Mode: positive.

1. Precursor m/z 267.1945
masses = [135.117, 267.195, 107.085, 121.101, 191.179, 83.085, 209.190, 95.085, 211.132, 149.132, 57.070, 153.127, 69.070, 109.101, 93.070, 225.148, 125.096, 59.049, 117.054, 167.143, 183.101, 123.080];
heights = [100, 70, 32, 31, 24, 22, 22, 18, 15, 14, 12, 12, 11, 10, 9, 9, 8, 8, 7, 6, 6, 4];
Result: Level 3: related to the [M+H-H2O]+ ion of 2,4,7,9-Tetramethyl-5-decyne-4,7-diol, CC(C)CC(C)(O)C#CC(C)(O)CC(C)C, with +C2H2O2 (+58.0055 Da). Ion formula C16H27O3+. The formula is firmer than the structure. RT = 1126 s.
Annotated peaks: 267.195 C16H27O3+ (precursor); 225.148 C13H21O3+ (C3H6 lost); 211.132 C12H19O3+ (C4H8 lost); 209.190 C14H25O+ (C2H2O2 lost); 191.179 C14H23+ (C2H4O3 lost); 183.101 C10H15O3+ (C6H12 lost); 167.143 C11H19O+; 153.127 C10H17O+; 149.132 C11H17+; 135.117 C10H15+; 125.096 C8H13O+; 121.101 C9H13+; 117.054 C5H9O3+; 109.101 C8H13+; 107.085 C8H11+; 95.085 C7H11+; 93.070 C7H9+; 83.085 C6H11+; 69.070 C5H9+; 59.049 C3H7O+; 57.070 C4H9+

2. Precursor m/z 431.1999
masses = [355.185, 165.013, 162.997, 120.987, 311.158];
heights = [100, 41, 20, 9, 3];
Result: No confident match or formula. RT = 1126 s

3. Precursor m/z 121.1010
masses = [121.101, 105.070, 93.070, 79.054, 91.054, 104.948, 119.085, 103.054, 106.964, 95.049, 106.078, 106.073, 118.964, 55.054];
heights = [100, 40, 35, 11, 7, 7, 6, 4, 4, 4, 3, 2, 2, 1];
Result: The ion is C9H13+. RT = 1126 s.
Annotated peaks: 121.101 C9H13+ (precursor); 105.070 C8H9+ (CH4 lost); 93.070 C7H9+ (C2H4 lost); 91.054 C7H7+ (C2H6 lost); 79.054 C6H7+ (C3H6 lost)

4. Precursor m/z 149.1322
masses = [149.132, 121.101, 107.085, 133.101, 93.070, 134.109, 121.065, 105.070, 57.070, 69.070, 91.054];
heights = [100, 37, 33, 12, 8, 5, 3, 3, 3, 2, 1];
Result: The ion is C11H17+. RT = 1126 s.
Annotated peaks: 149.132 C11H17+ (precursor); 134.109 C10H14+•; 133.101 C10H13+ (CH4 lost); 121.101 C9H13+ (C2H4 lost); 107.085 C8H11+ (C3H6 lost); 105.070 C8H9+ (C3H8 lost); 93.070 C7H9+ (C4H8 lost); 69.070 C5H9+ (C6H8 lost); 57.070 C4H9+ (C7H8 lost)

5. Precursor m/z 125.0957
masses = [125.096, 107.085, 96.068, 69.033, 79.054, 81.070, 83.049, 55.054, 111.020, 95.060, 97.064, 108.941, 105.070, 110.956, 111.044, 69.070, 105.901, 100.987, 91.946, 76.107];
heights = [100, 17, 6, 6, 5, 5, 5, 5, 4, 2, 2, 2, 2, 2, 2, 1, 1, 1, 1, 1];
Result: The ion is C8H13O+. RT = 1129 s.
Annotated peaks: 125.096 C8H13O+ (precursor); 107.085 C8H11+ (H2O lost); 97.064 C6H9O+ (C2H4 lost); 83.049 C5H7O+ (C3H6 lost); 81.070 C6H9+ (C2H4O lost); 79.054 C6H7+ (C2H6O lost); 69.070 C5H9+ (C3H4O lost); 69.033 C4H5O+ (C4H8 lost); 55.054 C4H7+ (C4H6O lost)

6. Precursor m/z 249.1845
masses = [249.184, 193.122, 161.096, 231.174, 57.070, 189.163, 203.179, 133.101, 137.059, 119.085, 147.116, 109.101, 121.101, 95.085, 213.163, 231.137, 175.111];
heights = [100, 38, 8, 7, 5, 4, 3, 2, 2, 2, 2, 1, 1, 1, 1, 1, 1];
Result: Likely formula C16H24O2 ([M+H]+, ion C16H25O2+). RT = 1133 s.
Annotated peaks: 249.184 C16H25O2+ (precursor); 231.174 C16H23O+ (H2O lost); 203.179 C15H23+ (CH2O2 lost); 193.122 C12H17O2+ (C4H8 lost); 189.163 C14H21+ (C2H4O2 lost); 161.096 C11H13O+ (C5H12O lost); 147.116 C11H15+; 137.059 C8H9O2+; 133.101 C10H13+; 119.085 C9H11+; 57.070 C4H9+

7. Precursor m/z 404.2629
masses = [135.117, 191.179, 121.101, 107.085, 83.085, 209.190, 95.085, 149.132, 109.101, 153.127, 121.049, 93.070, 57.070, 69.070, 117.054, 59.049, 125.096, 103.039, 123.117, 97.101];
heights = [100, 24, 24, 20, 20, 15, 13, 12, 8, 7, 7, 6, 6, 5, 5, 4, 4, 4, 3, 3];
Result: Likely formula C20H34O7 ([M+NH4]+, ion C20H38NO7+). RT = 1134 s.
Annotated peaks: 209.190 C14H25O+; 191.179 C14H23+; 153.127 C10H17O+; 149.132 C11H17+; 135.117 C10H15+; 125.096 C8H13O+; 121.101 C9H13+; 121.049 C4H9O4+; 117.054 C5H9O3+; 109.101 C8H13+; 107.085 C8H11+; 95.085 C7H11+; 93.070 C7H9+; 83.085 C6H11+; 69.070 C5H9+; 59.049 C3H7O+; 57.070 C4H9+

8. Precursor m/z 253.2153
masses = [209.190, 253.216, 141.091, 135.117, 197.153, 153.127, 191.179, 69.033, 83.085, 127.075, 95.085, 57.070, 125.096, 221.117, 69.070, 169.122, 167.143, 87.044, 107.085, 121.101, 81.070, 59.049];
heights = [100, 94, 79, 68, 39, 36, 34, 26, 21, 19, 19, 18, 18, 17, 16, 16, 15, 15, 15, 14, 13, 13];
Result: The ion is C16H29O2+. RT = 1134 s.
Annotated peaks: 253.216 C16H29O2+ (precursor); 209.190 C14H25O+ (C2H4O lost); 197.153 C12H21O2+ (C4H8 lost); 191.179 C14H23+ (C2H6O2 lost); 169.122 C10H17O2+ (C6H12 lost); 167.143 C11H19O+ (C5H10O lost); 153.127 C10H17O+; 141.091 C8H13O2+; 135.117 C10H15+; 127.075 C7H11O2+; 125.096 C8H13O+; 121.101 C9H13+; 107.085 C8H11+; 95.085 C7H11+; 87.044 C4H7O2+; 83.085 C6H11+; 81.070 C6H9+; 69.070 C5H9+; 69.033 C4H5O+; 59.049 C3H7O+; 57.070 C4H9+

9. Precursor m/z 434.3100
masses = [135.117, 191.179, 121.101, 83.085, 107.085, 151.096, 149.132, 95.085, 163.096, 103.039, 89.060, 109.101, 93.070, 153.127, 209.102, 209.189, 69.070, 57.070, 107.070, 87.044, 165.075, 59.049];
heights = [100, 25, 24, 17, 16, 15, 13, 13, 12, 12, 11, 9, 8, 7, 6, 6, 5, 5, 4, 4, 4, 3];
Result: Likely formula C22H40O7 ([M+NH4]+, ion C22H44NO7+). RT = 1135 s.
Annotated peaks: 209.189 C14H25O+; 209.102 C8H17O6+; 191.179 C14H23+; 163.096 C7H15O4+; 153.127 C10H17O+; 151.096 C6H15O4+; 149.132 C11H17+; 135.117 C10H15+; 121.101 C9H13+; 109.101 C8H13+; 107.085 C8H11+; 107.070 C4H11O3+; 103.039 C4H7O3+; 95.085 C7H11+; 93.070 C7H9+; 89.060 C4H9O2+; 87.044 C4H7O2+; 83.085 C6H11+; 69.070 C5H9+; 57.070 C4H9+

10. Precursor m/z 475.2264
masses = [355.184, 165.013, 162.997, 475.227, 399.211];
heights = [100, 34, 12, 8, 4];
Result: No confident match or formula. RT = 1136 s

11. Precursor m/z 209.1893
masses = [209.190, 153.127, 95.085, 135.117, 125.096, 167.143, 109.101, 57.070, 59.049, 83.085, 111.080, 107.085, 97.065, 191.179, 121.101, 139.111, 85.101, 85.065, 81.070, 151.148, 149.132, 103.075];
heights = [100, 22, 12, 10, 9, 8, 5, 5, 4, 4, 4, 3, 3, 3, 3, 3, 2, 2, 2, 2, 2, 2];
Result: The ion is C14H25O+. RT = 1136 s.
Annotated peaks: 209.190 C14H25O+ (precursor); 191.179 C14H23+ (H2O lost); 167.143 C11H19O+ (C3H6 lost); 153.127 C10H17O+ (C4H8 lost); 151.148 C11H19+ (C3H6O lost); 149.132 C11H17+ (C3H8O lost); 139.111 C9H15O+ (C5H10 lost); 135.117 C10H15+ (C4H10O lost); 125.096 C8H13O+ (C6H12 lost); 121.101 C9H13+ (C5H12O lost); 111.080 C7H11O+ (C7H14 lost); 109.101 C8H13+; 107.085 C8H11+; 97.065 C6H9O+; 95.085 C7H11+; 85.101 C6H13+; 85.065 C5H9O+; 83.085 C6H11+; 81.070 C6H9+; 59.049 C3H7O+; 57.070 C4H9+

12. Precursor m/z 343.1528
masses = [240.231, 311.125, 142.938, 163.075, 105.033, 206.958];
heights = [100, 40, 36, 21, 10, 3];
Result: Unassigned. RT = 1137 s

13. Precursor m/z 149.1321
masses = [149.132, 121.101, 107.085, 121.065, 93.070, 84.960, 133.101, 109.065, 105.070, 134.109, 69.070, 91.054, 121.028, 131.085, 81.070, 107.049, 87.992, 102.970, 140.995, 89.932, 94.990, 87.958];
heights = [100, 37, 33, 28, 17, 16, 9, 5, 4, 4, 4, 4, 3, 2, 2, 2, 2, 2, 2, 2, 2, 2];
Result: The ion is C11H17+. RT = 1139 s.
Annotated peaks: 149.132 C11H17+ (precursor); 134.109 C10H14+•; 133.101 C10H13+ (CH4 lost); 121.101 C9H13+ (C2H4 lost); 107.085 C8H11+ (C3H6 lost); 105.070 C8H9+ (C3H8 lost); 93.070 C7H9+ (C4H8 lost); 91.054 C7H7+ (C4H10 lost); 81.070 C6H9+ (C5H8 lost); 69.070 C5H9+ (C6H8 lost)

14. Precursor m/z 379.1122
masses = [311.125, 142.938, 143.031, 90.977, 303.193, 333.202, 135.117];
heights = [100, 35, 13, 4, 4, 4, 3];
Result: Unassigned. RT = 1140 s

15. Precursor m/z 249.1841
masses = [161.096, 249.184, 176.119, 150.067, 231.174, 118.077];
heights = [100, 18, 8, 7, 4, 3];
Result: Best ion formula, uncertain: C16H25O2+. RT = 1144 s.
Annotated peaks: 249.184 C16H25O2+ (precursor); 231.174 C16H23O+ (H2O lost); 161.096 C11H13O+ (C5H12O lost)

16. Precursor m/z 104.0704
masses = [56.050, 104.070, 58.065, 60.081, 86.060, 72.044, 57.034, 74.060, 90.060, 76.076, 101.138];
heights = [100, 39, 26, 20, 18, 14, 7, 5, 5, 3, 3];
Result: The ion is C4H10NO2+. RT = 1144 s.
Annotated peaks: 104.070 C4H10NO2+ (precursor); 86.060 C4H8NO+ (H2O lost); 74.060 C3H8NO+ (CH2O lost); 72.044 C3H6NO+ (CH4O lost); 60.081 C3H10N+ (CO2 lost); 58.065 C3H8N+ (CH2O2 lost); 57.034 C3H5O+ (CH5NO lost); 56.050 C3H6N+ (CH4O2 lost)

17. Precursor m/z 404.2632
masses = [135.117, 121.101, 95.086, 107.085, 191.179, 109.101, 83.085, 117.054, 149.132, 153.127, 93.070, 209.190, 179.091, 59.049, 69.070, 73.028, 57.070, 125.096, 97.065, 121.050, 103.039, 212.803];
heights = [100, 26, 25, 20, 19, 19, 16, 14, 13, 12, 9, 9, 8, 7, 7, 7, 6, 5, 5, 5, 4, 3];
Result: Likely formula C20H34O7 ([M+NH4]+, ion C20H38NO7+). RT = 1145 s.
Annotated peaks: 209.190 C14H25O+; 191.179 C14H23+; 179.091 C7H15O5+; 153.127 C10H17O+; 149.132 C11H17+; 135.117 C10H15+; 125.096 C8H13O+; 121.101 C9H13+; 121.050 C4H9O4+; 117.054 C5H9O3+; 109.101 C8H13+; 107.085 C8H11+; 97.065 C6H9O+; 95.086 C7H11+; 93.070 C7H9+; 83.085 C6H11+; 73.028 C3H5O2+; 69.070 C5H9+; 59.049 C3H7O+; 57.070 C4H9+

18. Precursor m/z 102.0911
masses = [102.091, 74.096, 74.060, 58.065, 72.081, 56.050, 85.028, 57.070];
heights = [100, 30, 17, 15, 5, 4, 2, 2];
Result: The ion is C5H12NO+. RT = 1145 s.
Annotated peaks: 102.091 C5H12NO+ (precursor); 74.096 C4H12N+ (CO lost); 74.060 C3H8NO+ (C2H4 lost); 72.081 C4H10N+ (CH2O lost); 58.065 C3H8N+ (C2H4O lost); 57.070 C4H9+ (CH3NO lost); 56.050 C3H6N+ (C2H6O lost)

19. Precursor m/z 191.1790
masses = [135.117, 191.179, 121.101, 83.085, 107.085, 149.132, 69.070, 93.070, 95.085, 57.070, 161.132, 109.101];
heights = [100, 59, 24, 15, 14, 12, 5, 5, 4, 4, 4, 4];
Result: The ion is C14H23+. RT = 1146 s.
Annotated peaks: 191.179 C14H23+ (precursor); 149.132 C11H17+ (C3H6 lost); 135.117 C10H15+ (C4H8 lost); 121.101 C9H13+ (C5H10 lost); 107.085 C8H11+ (C6H12 lost); 95.085 C7H11+ (C7H12 lost); 93.070 C7H9+ (C7H14 lost); 83.085 C6H11+; 69.070 C5H9+

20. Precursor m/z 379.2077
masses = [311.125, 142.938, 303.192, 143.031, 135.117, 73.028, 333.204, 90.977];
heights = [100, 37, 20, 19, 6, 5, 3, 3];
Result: Unknown. RT = 1147 s

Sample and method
Instrument: Q Exactive HF
Preparation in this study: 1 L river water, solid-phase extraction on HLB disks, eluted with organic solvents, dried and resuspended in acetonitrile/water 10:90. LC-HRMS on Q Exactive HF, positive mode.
Setting: river, Luxembourg monitoring
Method: LC-HRMS Q Exactive HF, positive mode
Material: river surface water
Extract: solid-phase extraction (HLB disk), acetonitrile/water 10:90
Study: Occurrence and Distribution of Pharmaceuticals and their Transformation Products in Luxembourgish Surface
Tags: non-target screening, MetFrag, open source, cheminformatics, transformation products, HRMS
